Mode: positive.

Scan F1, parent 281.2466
strong (>30%): 245.2261 [C18H29+ (2 H2O lost)] 135.1169 [C10H15+] 133.1013 [C10H13+] 121.1013 111.1169 [C8H15+] 109.1012 [C8H13+] 107.0855 [C8H11+] 97.1012 [C7H13+] 95.0855 [C7H11+] 93.0699 [C7H9+] 83.0856 [C6H11+] 81.0700 [C6H9+] 69.0702 [C5H9+] 67.0546 [C5H7+] 55.0547 [C4H7+]
medium (5-30%): 263.2364 [C18H31O+ (H2O lost)] 249.1846 175.1482 163.1481 [C12H19+] 161.1324 151.1118 [C10H15O+] 149.1325 [C11H17+] 147.1169 [C11H15+] 137.0963 [C9H13O+] 123.1169 [C9H15+] 119.0857 [C9H11+] 105.0699 [C8H9+] 57.0703 [C4H9+]
Best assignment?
Composition C18H33O2+; not identified further. Likely class: Fatty Acyls. tR 4.6 min.

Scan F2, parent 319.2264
strong (>30%): 273.2208 [C19H29O+ (CH2O2 lost)] 255.2103 [C19H27+ (CH2O2 + H2O lost)] 165.0910 [C10H13O2+] 149.1326 [C11H17+] 147.1171 [C11H15+] 139.1119 [C9H15O+] 135.1169 [C10H15+] 133.1013 [C10H13+] 123.1169 [C9H15+] 121.1013 109.1013 [C8H13+] 107.0856 [C8H11+] 95.0855 [C7H11+] 93.0699 [C7H9+] 81.0700 [C6H9+] 69.0702 [C5H9+]
medium (5-30%): 301.2201 274.2242 215.1794 [C16H23+] 199.1483 [C15H19+] 193.1227 [C12H17O2+] 173.1351 151.1118 [C10H15O+] 149.0981 125.0962 [C8H13O+] 109.0649 [C7H9O+] 105.0698 [C8H9+] 67.0546 [C5H7+]
Identity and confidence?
Composition C20H31O3+; not identified further. Likely class: Prenol lipids. tR 4.9 min.

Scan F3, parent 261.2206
strong (>30%): 261.2207 [C18H29O+ precursor] 243.2104 [C18H27+ (H2O lost)] 135.1169 [C10H15+] 121.1013 81.0700 [C6H9+]
medium (5-30%): 245.2260 244.2136 175.1484 [C13H19+ (C5H10O lost)] 173.1351 163.1503 161.1324 [C12H17+] 159.1189 149.1326 [C11H17+] 147.1169 [C11H15+] 145.1013 [C11H13+] 133.1013 [C10H13+] 131.0857 [C10H11+] 123.1168 [C9H15+] 119.0856 [C9H11+] 109.1012 [C8H13+] 107.0855 [C8H11+] 105.0699 [C8H9+] 95.0855 [C7H11+] 93.0699 [C7H9+] 91.0541 [C7H7+] 79.0543 [C6H7+] 69.0701 [C5H9+] 67.0545 [C5H7+]
Which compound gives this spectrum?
Composition C18H29O+; not identified further. tR 4.7 min.

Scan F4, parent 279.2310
strong (>30%): 279.2312 [C18H31O2+ precursor] 109.1013 [C8H13+] 95.0855 [C7H11+] 81.0700 [C6H9+] 67.0546 [C5H7+]
medium (5-30%): 261.2209 [C18H29O+ (H2O lost)] 243.2103 [C18H27+ (2 H2O lost)] 161.1324 [C12H17+] 149.1326 [C11H17+] 147.1170 [C11H15+] 137.1327 [C10H17+] 135.1170 [C10H15+] 133.1014 [C10H13+] 131.0857 [C10H11+] 123.1169 [C9H15+] 121.1013 119.0856 [C9H11+] 107.0856 [C8H11+] 105.0699 [C8H9+] 97.1012 [C7H13+] 97.0648 [C6H9O+] 96.0888 93.0699 [C7H9+] 91.0542 [C7H7+] 83.0856 [C6H11+] 79.0544 [C6H7+] 69.0702 [C5H9+] 55.0547 [C4H7+]
What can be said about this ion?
Composition C18H31O2+; not identified further. Likely class: Fatty Acyls. May be an in-source fragment. tR 4.7 min.

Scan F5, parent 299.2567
strong (>30%): 135.1169 [C10H15+] 133.1013 [C10H13+] 121.1012 111.1168 [C8H15+] 109.1012 [C8H13+] 97.1012 [C7H13+] 95.0855 [C7H11+] 83.0856 [C6H11+] 81.0700 [C6H9+] 69.0702 [C5H9+] 55.0547 [C4H7+]
medium (5-30%): 263.2364 [C18H31O+ (2 H2O lost)] 249.1846 245.2260 [C18H29+ (3 H2O lost)] 175.1482 163.1479 [C12H19+] 161.1323 [C12H17+] 151.1117 [C10H15O+] 149.1325 [C11H17+] 147.1169 [C11H15+] 123.1168 [C9H15+] 119.0856 [C9H11+] 107.0855 [C8H11+] 97.0648 [C6H9O+] 93.0699 [C7H9+] 79.0543 [C6H7+] 67.0545 [C5H7+] 57.0703 [C4H9+]
Which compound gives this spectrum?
Composition C18H35O3+; not identified further. tR 4.6 min.

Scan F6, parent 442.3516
strong (>30%): 442.3522 [C25H48NO5+ precursor] 85.0285 [C4H5O2+]
medium (5-30%): 189.1640 [C14H21+] 175.1483 [C13H19+] 173.1327 [C13H17+] 161.1324 [C12H17+] 159.1167 [C12H15+] 149.0961 [C10H13O+] 147.1169 [C11H15+] 145.1012 [C11H13+] 135.1169 [C10H15+] 133.1015 [C10H13+] 121.1013 119.0856 [C9H11+] 109.1013 [C8H13+] 107.0855 [C8H11+] 97.1012 [C7H13+] 95.0855 [C7H11+] 93.0699 [C7H9+] 83.0856 [C6H11+] 81.0700 [C6H9+] 69.0702 [C5H9+] 60.0812 [C3H10N+]
weak (<5%): 177.1641 [C13H21+] 149.1328 [C11H17+] 123.1171 [C9H15+] 105.0699 [C8H9+] 86.0317
What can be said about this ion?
Lipid: CAR 18:1;O (C25H47NO5, [M+H]+). tR 4.6 min.

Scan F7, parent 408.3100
strong (>30%): 374.2747 373.2733 [C24H37O3+ (H2O + NH3 lost)] 355.2632 [C24H35O2+ (2 H2O + NH3 lost)] 268.2631 [C17H34NO+] 175.1483 [C13H19+] 175.1120 [C12H15O+] 173.1349 161.1325 [C12H17+] 159.1167 [C12H15+] 157.1013 [C12H13+] 147.1169 [C11H15+] 145.1014 [C11H13+] 135.1169 [C10H15+] 135.0805 [C9H11O+] 133.1014 [C10H13+] 121.1013 119.0856 [C9H11+] 109.1012 [C8H13+] 107.0867 [C8H11+] 95.0856 [C7H11+] 93.0699 [C7H9+] 81.0700 [C6H9+] 69.0701 [C5H9+] 67.0546 [C5H7+]
medium (5-30%): 201.1642 [C15H21+] 151.0758 [C9H11O2+] 149.1327 [C11H17+] 105.0699 [C8H9+]
Which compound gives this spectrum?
Composition C24H42NO4+; not identified further. tR 4.7 min.

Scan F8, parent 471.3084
strong (>30%): 471.3091 [C29H43O5+ precursor] 453.2995 [C29H41O4+ (H2O lost)] 199.1485 [C15H19+] 191.1432 [C13H19O+] 187.1484 [C14H19+] 185.1327 177.1638 [C13H21+] 175.1483 [C13H19+] 173.1326 [C13H17+] 171.1169 [C13H15+] 161.1325 [C12H17+] 159.1168 [C12H15+] 157.1011 [C12H13+] 149.1325 [C11H17+] 149.0963 [C10H13O+] 147.1170 [C11H15+] 145.1014 [C11H13+] 137.0964 [C9H13O+] 135.1170 [C10H15+] 133.1014 [C10H13+] 131.0858 [C10H11+] 121.1013 119.0857 [C9H11+] 109.1013 [C8H13+] 107.0855 [C8H11+] 95.0855 [C7H11+] 93.0699 [C7H9+] 81.0700 [C6H9+]
Annotation?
Level 3: related to the [M+H]+ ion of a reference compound, CC1(C(=O)O)CCC2(C)CCC3(C)C(=C2C1)CC(=O)C1C2(C)CCC(=O)C(C)(C)C2CCC13C, with +O -CH2 (+1.9793 Da). 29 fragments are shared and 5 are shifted. So [M+H]+ of C29H42O5. The link is tentative. tR 5.0 min.

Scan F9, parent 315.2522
strong (>30%): 279.2312 [C18H31O2+ (2 H2O lost)] 123.1169 [C9H15+] 109.1012 [C8H13+] 95.0855 [C7H11+] 81.0700 [C6H9+] 67.0545 [C5H7+]
medium (5-30%): 297.2413 [C18H33O3+ (H2O lost)] 280.2346 261.2207 [C18H29O+ (3 H2O lost)] 243.2104 [C18H27+ (H8O4 lost)] 173.1326 [C13H17+] 161.1323 [C12H17+] 149.1325 [C11H17+] 147.1169 [C11H15+] 137.1327 [C10H17+] 135.1169 [C10H15+] 133.1013 [C10H13+] 121.1012 119.0856 [C9H11+] 107.0855 [C8H11+] 105.0699 [C8H9+] 97.1012 [C7H13+] 93.0699 [C7H9+] 85.0648 [C5H9O+] 83.0856 [C6H11+] 79.0543 [C6H7+] 71.0494 [C4H7O+] 69.0702 [C5H9+]
Best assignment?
Ion C18H35O4+, likely [M+H]+ of C18H34O4; structure open. tR 4.7 min.
Candidates for C18H34O4 [M+H]+, with the chance of each: 18-hydroxy-(9,10)-epoxy-octadecanoate, O=C(O)CCCCCCCC1OC1CCCCCCCCO (10%); something else (90%)

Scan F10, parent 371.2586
strong (>30%): 355.2629 325.2520 [C23H33O+ (CH2O2 lost)] 147.1169 [C11H15+] 145.1013 [C11H13+]
medium (5-30%): 371.2578 [C24H35O3+ precursor] 353.2471 [C24H33O2+ (H2O lost)] 337.2521 335.2364 [C24H31O+ (2 H2O lost)] 326.2552 307.2411 [C23H31+ (CH2O2 + H2O lost)] 213.1640 [C16H21+] 211.1484 [C16H19+] 199.1484 [C15H19+] 197.1329 [C15H17+] 173.1324 [C13H17+] 165.1274 [C11H17O+] 161.1324 [C12H17+] 159.1168 [C12H15+] 148.1203 133.1013 [C10H13+] 121.1013 119.0856 [C9H11+] 109.1012 [C8H13+] 107.0855 [C8H11+] 105.0699 [C8H9+] 95.0855 [C7H11+] 93.0699 [C7H9+] 81.0700 [C6H9+]
What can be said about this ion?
Composition C24H35O3+; not identified further. Likely class: Steroids and steroid derivatives. tR 4.9 min.

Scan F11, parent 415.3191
strong (>30%): 415.3239 [C27H43O3+ precursor] 398.3145 397.3096 [C27H41O2+ (H2O lost)] 289.2161 [C19H29O2+] 161.1346 159.1168 [C12H15+] 147.1169 [C11H15+] 145.1012 [C11H13+] 135.1171 [C10H15+] 133.1013 [C10H13+] 121.1012 119.0857 [C9H11+] 109.1013 [C8H13+] 107.0855 [C8H11+] 105.0699 [C8H9+] 97.1012 [C7H13+] 95.0855 [C7H11+] 93.0699 [C7H9+] 81.0700 [C6H9+]
medium (5-30%): 303.2365 213.1640 [C16H21+] 201.1648 [C15H21+] 199.1513 187.1484 [C14H19+] 175.1483 [C13H19+] 173.1327 [C13H17+] 149.1327 [C11H17+] 123.1169 [C9H15+]
Best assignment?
Composition C27H43O3+; not identified further. Likely class: Steroids and steroid derivatives. tR 4.7 min.

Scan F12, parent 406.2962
strong (>30%): 372.2614 371.2579 [C24H35O3+ (H2O + NH3 lost)] 325.2520 [C23H33O+ (CH7NO3 lost)] 147.1170 [C11H15+]
medium (5-30%): 390.2716 389.2686 [C24H37O4+ (NH3 lost)] 354.2505 353.2472 [C24H33O2+ (2 H2O + NH3 lost)] 335.2361 [C24H31O+ (H9NO3 lost)] 326.2554 307.2412 [C23H31+ (CH9NO4 lost)] 213.1638 [C16H21+] 199.1483 [C15H19+] 165.1274 [C11H17O+] 161.1325 [C12H17+] 159.1169 [C12H15+] 145.1013 [C11H13+]
weak (<5%): 373.2677 355.2622 211.1477 170.1175 148.1202 133.1013 [C10H13+] 119.0856 109.1012 107.0856 [C8H11+] 95.0856 81.0700
Which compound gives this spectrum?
Ion C24H40NO4+, likely [M+NH4]+ of C24H36O4; structure open. Likely class: Steroids and steroid derivatives. tR 4.9 min.
Candidates for C24H36O4 [M+NH4]+, with the chance of each: 3,12-Diketocholanic acid, CC(CCC(=O)O)C1CCC2C3CCC4CC(=O)CCC4(C)C3CC(=O)C12C (45%); 3,7-Diketocholanic acid, CC(CCC(=O)O)C1CCC2C3C(=O)CC4CC(=O)CCC4(C)C3CCC12C (7%); something else (48%)

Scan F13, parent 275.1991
strong (>30%): 275.1998 [C18H27O2+ precursor] 224.1246 147.1171 [C11H15+] 133.1015 [C10H13+] 121.1013 119.0857 [C9H11+] 109.1013 [C8H13+] 107.0856 [C8H11+] 105.0699 [C8H9+] 95.0855 [C7H11+] 93.0699 [C7H9+] 81.0700 [C6H9+] 67.0546 [C5H7+] 60.0448
medium (5-30%): 256.2634 233.1300 161.1323 [C12H17+] 159.1168 [C12H15+] 149.0962 [C10H13O+] 145.1012 [C11H13+] 135.1170 [C10H15+] 131.0856 [C10H11+] 91.0542 [C7H7+] 83.0856 [C6H11+] 79.0544 [C6H7+] 69.0702 [C5H9+] 57.0704 [C4H9+] 55.0547 [C4H7+]
What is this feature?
Composition C18H27O2+; not identified further. Likely class: Fatty Acyls. May be an in-source fragment. tR 4.7 min.

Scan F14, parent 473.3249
strong (>30%): 247.1689 233.1535 [C15H21O2+] 201.1640 [C15H21+] 199.1484 [C15H19+] 189.1638 [C14H21+] 187.1483 [C14H19+] 177.1639 [C13H21+] 175.1482 [C13H19+] 173.1326 [C13H17+] 163.1480 [C12H19+] 161.1324 [C12H17+] 159.1167 [C12H15+] 149.1325 [C11H17+] 147.1169 [C11H15+] 145.1013 [C11H13+] 133.1013 [C10H13+] 121.1013 119.0857 [C9H11+] 109.1012 [C8H13+] 107.0855 [C8H11+] 95.0855 [C7H11+]
medium (5-30%): 421.3102 193.1589 [C13H21O+] 191.1431 [C13H19O+] 185.1326 [C14H17+] 135.1169 [C10H15+] 105.0699 [C8H9+] 81.0700 [C6H9+]
Identity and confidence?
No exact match. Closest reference: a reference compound, C=C(C)C1CCC2(C(=O)O)CCC3(C)C(CCC4C5(C)CCC(=O)C(C)(C)C5C(O)CC43C)C12 ([M+H]+ 471.3469), shifted by +1.9793 (+O -CH2). 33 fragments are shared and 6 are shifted. Likely C29H44O5, observed as [M+H]+. The link is tentative. tR 4.7 min.

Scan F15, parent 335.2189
strong (>30%): 335.2188 [C20H31O4+ precursor] 271.2051 [C19H27O+ (CH2O2 + H2O lost)] 147.1169 [C11H15+] 145.1014 [C11H13+] 121.1013 95.0855 [C7H11+] 81.0700 [C6H9+]
medium (5-30%): 317.2153 289.2155 [C19H29O2+ (CH2O2 lost)] 281.2504 281.2157 249.1843 [C16H25O2+ (C4H6O2 lost)] 181.1226 [C11H17O2+] 163.1119 [C11H15O+] 161.1326 [C12H17+] 149.1328 [C11H17+] 135.1172 [C10H15+] 133.1013 [C10H13+] 131.0858 [C10H11+] 123.1170 [C9H15+] 119.0857 [C9H11+] 109.1014 [C8H13+] 107.0857 [C8H11+] 97.1013 [C7H13+] 93.0698 [C7H9+] 83.0857 [C6H11+] 69.0702 [C5H9+] 67.0545 [C5H7+]
What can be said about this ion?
Ion C20H31O4+, likely [M+H]+ of C20H30O4; structure open. tR 4.6 min.
Candidates for C20H30O4 [M+H]+, with the chance of each: C=CC1(C)CC(O)C2(CCC3C(C)(C(=O)O)CCCC3(C)C2=O)C1 (13%); CC1(C(=O)O)CCCC2(C)C3CCC4CC3(CCC12)CC4C(=O)O (6%); CC(C)C1=CC23CCC4C(C)(C(=O)O)CCCC4(C)C2CC1OO3 (5%); CC1C(=O)C23CCC4C(C)(C(=O)O)CCCC4(C)C2(O)CCC1C3 (4%); Agathic acid, C=C1CCC2C(C)(C(=O)O)CCCC2(C)C1CCC(C)=CC(=O)O (3%); something else (69%)

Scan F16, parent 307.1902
strong (>30%): 151.0754 [C9H11O2+]
medium (5-30%): 191.1068 [C12H15O2+] 163.0754 [C10H11O2+] 152.0787 109.1013 [C8H13+] 95.0855 [C7H11+] 81.0700 [C6H9+]
weak (<5%): 307.1866 289.1789 [C18H25O3+ (H2O lost)] 271.1688 203.1069 192.1131 177.0936 151.1138 150.0995 149.0960 137.1329 135.1170 [C10H15+] 133.1014 [C10H13+] 123.1169 [C9H15+] 123.0807 [C8H11O+] 121.1012 111.0806 107.0856 [C8H11+] 93.0698 [C7H9+] 83.0856 [C6H11+] 69.0702 [C5H9+] 67.0545 [C5H7+]
Annotation?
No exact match. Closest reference: 5'-Carboxy-alpha-chromanol, Cc1c(C)c2c(c(C)c1O)CCC(C)(CCCC(C)C(=O)O)O2 ([M+H]+ 321.2060), shifted by -14.0157 (-CH2). (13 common, 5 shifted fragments) Likely C18H26O4, observed as [M+H]+. The scaffold is a hypothesis. tR 4.7 min.

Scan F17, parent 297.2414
strong (>30%): 279.2311 [C18H31O2+ (H2O lost)] 109.1012 [C8H13+] 95.0855 [C7H11+] 81.0700 [C6H9+] 69.0701 [C5H9+] 67.0545 [C5H7+]
medium (5-30%): 280.2346 261.2207 [C18H29O+ (2 H2O lost)] 161.1324 [C12H17+] 149.1326 [C11H17+] 147.1169 [C11H15+] 137.1326 [C10H17+] 135.1169 [C10H15+] 133.1012 [C10H13+] 123.1168 [C9H15+] 121.1012 119.0856 [C9H11+] 110.1045 107.0855 [C8H11+] 97.1011 [C7H13+] 96.0888 93.0698 [C7H9+] 85.0648 [C5H9O+] 83.0856 [C6H11+] 82.0733 79.0543 [C6H7+] 71.0494 [C4H7O+] 55.0547 [C4H7+]
Which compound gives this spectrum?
Composition C18H33O3+; not identified further. tR 4.7 min.

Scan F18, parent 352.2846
strong (>30%): 352.2848 [C21H38NO3+ precursor] 317.2467 [C21H33O2+ (H2O + NH3 lost)] 299.2359 [C21H31O+ (2 H2O + NH3 lost)] 281.2256 [C21H29+ (H9NO3 lost)]
medium (5-30%): 335.1880 318.2502 300.2395 282.2290 273.2216 [C19H29O+ (C2H9NO2 lost)] 199.1483 173.1325 [C13H17+] 161.1322 [C12H17+] 159.1167 [C12H15+] 151.1117 [C10H15O+] 149.1325 [C11H17+] 147.1169 [C11H15+] 145.1013 [C11H13+] 135.1170 [C10H15+] 133.1013 [C10H13+] 131.0857 [C10H11+] 121.1013 109.1012 [C8H13+] 107.0856 [C8H11+] 99.0805 [C6H11O+] 95.0855 [C7H11+] 85.0648 [C5H9O+] 81.0700 [C6H9+] 67.0546 [C5H7+]
Annotation?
Composition C21H38NO3+; not identified further. Likely class: Steroids and steroid derivatives. tR 4.7 min.

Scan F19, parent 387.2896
strong (>30%): 371.2571 [C24H35O3+ (CH4 lost)] 370.2823 369.2788 [C25H37O2+ (H2O lost)] 353.2472 [C24H33O2+ (CH6O lost)] 337.2522 [C24H33O+ (CH6O2 lost)] 173.1325 [C13H17+] 161.1324 [C12H17+] 159.1167 [C12H15+] 147.1169 [C11H15+] 145.1013 [C11H13+] 135.1170 [C10H15+] 133.1013 [C10H13+] 121.1012 119.0856 [C9H11+] 115.0754 [C6H11O2+] 109.1012 [C8H13+] 109.0648 [C7H9O+] 107.0855 [C8H11+] 97.0648 [C6H9O+] 95.0855 [C7H11+] 81.0700 [C6H9+]
medium (5-30%): 335.2361 [C24H31O+ (CH8O2 lost)] 213.1638 [C16H21+] 199.1484 [C15H19+] 177.1274 [C12H17O+] 149.1325 [C11H17+] 105.0699 [C8H9+] 93.0699 [C7H9+]
What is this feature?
Composition C25H39O3+; not identified further. Likely class: Steroids and steroid derivatives. tR 4.7 min.

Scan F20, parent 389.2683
strong (>30%): 371.2578 [C24H35O3+ (H2O lost)] 326.2553 325.2519 [C23H33O+ (CH2O2 + H2O lost)] 147.1169 [C11H15+] 145.1013 [C11H13+]
medium (5-30%): 372.2612 355.2625 354.2505 353.2472 [C24H33O2+ (2 H2O lost)] 335.2360 [C24H31O+ (3 H2O lost)] 309.2566 [C23H33+ (CH4O4 lost)] 307.2412 [C23H31+ (CH6O4 lost)] 213.1638 [C16H21+] 211.1481 [C16H19+] 199.1484 [C15H19+] 197.1327 [C15H17+] 165.1274 [C11H17O+] 161.1324 [C12H17+] 159.1167 [C12H15+] 149.0233 [C8H5O3+] 148.1202 133.1013 [C10H13+] 121.1012 119.0856 [C9H11+] 109.1012 [C8H13+] 107.0855 [C8H11+] 105.0698 [C8H9+] 95.0855 [C7H11+]
Best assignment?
Composition C24H37O4+; not identified further. Likely class: Steroids and steroid derivatives. tR 4.9 min.

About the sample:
Source: Mus musculus
MS platform: Q Exactive
Study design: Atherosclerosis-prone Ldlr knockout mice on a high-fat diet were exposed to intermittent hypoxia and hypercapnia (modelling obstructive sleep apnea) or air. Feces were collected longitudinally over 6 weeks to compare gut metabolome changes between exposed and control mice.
Medium: high-fat diet
Material: feces
Time: age 10 weeks
Method: RPLC positive mode Q Exactive
Health: healthy
Genotype: Ldlr knockout
Treatment: air (control)
Data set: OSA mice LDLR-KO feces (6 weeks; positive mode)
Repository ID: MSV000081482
